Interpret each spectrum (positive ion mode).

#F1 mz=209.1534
81.0704 24 C6H9+
83.0496 21 C5H7O+
85.0652 18 C5H9O+
93.0702 51 C7H9+
95.0495 15 C6H7O+
95.0859 20 C7H11+
99.0444 100 C5H7O2+
99.0807 72 C6H11O+
105.0701 26 C8H9+
107.0857 38 C8H11+
109.0650 35 C7H9O+
109.1014 72 C8H13+
111.0806 24 C7H11O+ (C6H10O lost)
119.0856 28 C9H11+ (C4H10O2 lost)
121.0648 13 C8H9O+ (C5H12O lost)
121.1012 25
123.0805 54
123.1168 14 C9H15+ (C4H6O2 lost)
125.0961 16
127.0753 30 C7H11O2+ (C6H10 lost)
131.0854 23 C10H11+ (C3H10O2 lost)
133.1011 75
135.0803 31
139.1115 22 C9H15O+ (C4H6O lost)
147.1167 15 C11H15+ (C2H6O2 lost)
149.0595 29
149.0959 21
149.1323 20 C11H17+ (C2H4O2 lost)
151.1116 63 C10H15O+ (C3H6O lost)
153.0907 86
163.1479 16 C12H19+ (CH2O2 lost)
167.0700 38
173.1322 36 C13H17+ (2 H2O lost)
181.0856 15
191.1427 31 C13H19O+ (H2O lost)
209.1531 52 C13H21O2+ (precursor)
Which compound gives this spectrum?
The ion is best explained as C13H21O2+. It comes off at 134 s.

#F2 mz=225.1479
81.0704 29 C6H9+
83.0496 31 C5H7O+
85.0289 64 C4H5O2+
85.0653 23 C5H9O+
93.0702 40 C7H9+
95.0495 28 C6H7O+
95.0859 31 C7H11+
97.0651 24 C6H9O+
99.0444 100 C5H7O2+
107.0857 53 C8H11+
109.0650 39 C7H9O+
109.1014 51 C8H13+
111.0806 33 C7H11O+
119.0856 42 C9H11+
121.0648 38 C8H9O+
121.1012 56
123.0805 99
123.1168 76 C9H15+
125.0960 39
127.0753 62 C7H11O2+ (C6H10O lost)
133.1011 46
135.0804 27
137.0959 27 C9H13O+ (C4H8O2 lost)
139.0752 28 C8H11O2+ (C5H10O lost)
149.0959 57
151.1115 52 C10H15O+ (C3H6O2 lost)
153.0907 26
161.0958 28 C11H13O+ (C2H8O2 lost)
167.0700 45 C9H11O3+ (C4H10 lost)
167.1064 24 C10H15O2+ (C3H6O lost)
173.1324 25
189.1271 23 C13H17O+ (2 H2O lost)
191.1427 30
207.1376 99 C13H19O2+ (H2O lost)
209.1533 63
225.1460 27 C13H21O3+ (precursor)
What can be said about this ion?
Ion formula C13H21O3+; adduct and structure open. It comes off at 134 s.

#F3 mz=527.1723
137.0596 4 C8H9O2+
151.0408 1
151.0750 2 C9H11O2+
163.0752 4 C10H11O2+
167.0701 2 C9H11O3+
181.0522 2
189.0909 2 C12H13O2+
229.0677 2 C8H14NaO6+
233.0780 7 C11H14NaO4+
267.1562 4 C13H24NaO4+
283.1554 5
317.0836 34 C11H18NaO9+
317.1423 3
318.0872 5
318.1467 2
395.1312 2 C17H24NaO9+
527.1726 100 C22H32NaO13+ (precursor)
What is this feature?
C22H32NaO13+; most likely C22H32O13 as [M+Na]+. No structure assigned. It comes off at 134 s.
Structure candidates for C22H32O13 [M+Na]+, most likely first: COc1cc(C=CCO)cc(OC)c1OC1OC(COC2OCC(O)(CO)C2O)C(O)C(O)C1O, p=0.18 | not listed, p=0.82

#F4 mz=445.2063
85.0289 5 C4H5O2+
95.0495 7 C6H7O+
102.0917 9
105.0704 4 C8H9+
111.0443 15 C6H7O2+
119.0856 6 C9H11+
123.0443 4
123.0805 5
145.1012 6 C11H13+
147.0803 6 C10H11O+
149.0958 4
155.1067 4
159.0805 6 C11H11O+
159.1166 5 C12H15+
167.1064 4
175.0753 10 C11H11O2+
187.1116 7 C13H15O+
189.0907 6 C12H13O2+
193.0859 19 C11H13O3+
199.1115 6 C14H15O+
211.1113 6 C15H15O+
217.1222 9 C14H17O2+
229.1220 5 C15H17O2+
247.1324 20 C15H19O3+
248.1354 5
265.1430 100 C15H21O4+
266.1465 17
285.1302 9
Identity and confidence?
[M+H]+ of C21H32O10; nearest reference CC(C=CC1(O)C2(C)COC1(C)CC(OC1OC(CO)C(O)C(O)C1O)C2)=CC(=O)O, or a close isomer. Class: Lipids and lipid-like molecules / Prenol lipids. It comes off at 133 s.

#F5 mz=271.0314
92.0499 14 C6H6N+
108.0446 32 C6H6NO+
156.0112 100 C6H6NO2S+
157.0147 7
165.0696 7
183.0802 8
211.0752 9
271.0315 14 C9H11N4O2S2+ (precursor)
What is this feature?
Tentative: sulfamethizole (C9H10N4O2S2, [M+H]+), Cc1nnc(NS(=O)(=O)c2ccc(N)cc2)s1, or a close isomer. Class: Benzenoids / Benzene and substituted derivatives. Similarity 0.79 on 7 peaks. It comes off at 133 s.

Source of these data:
Listed for the study as a whole: Homo sapiens, environmental samples
Mass spectrometer: Orbitrap (Q-Exactive)
Study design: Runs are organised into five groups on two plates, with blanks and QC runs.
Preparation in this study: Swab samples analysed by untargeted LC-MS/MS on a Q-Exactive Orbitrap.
Run details: material: swab
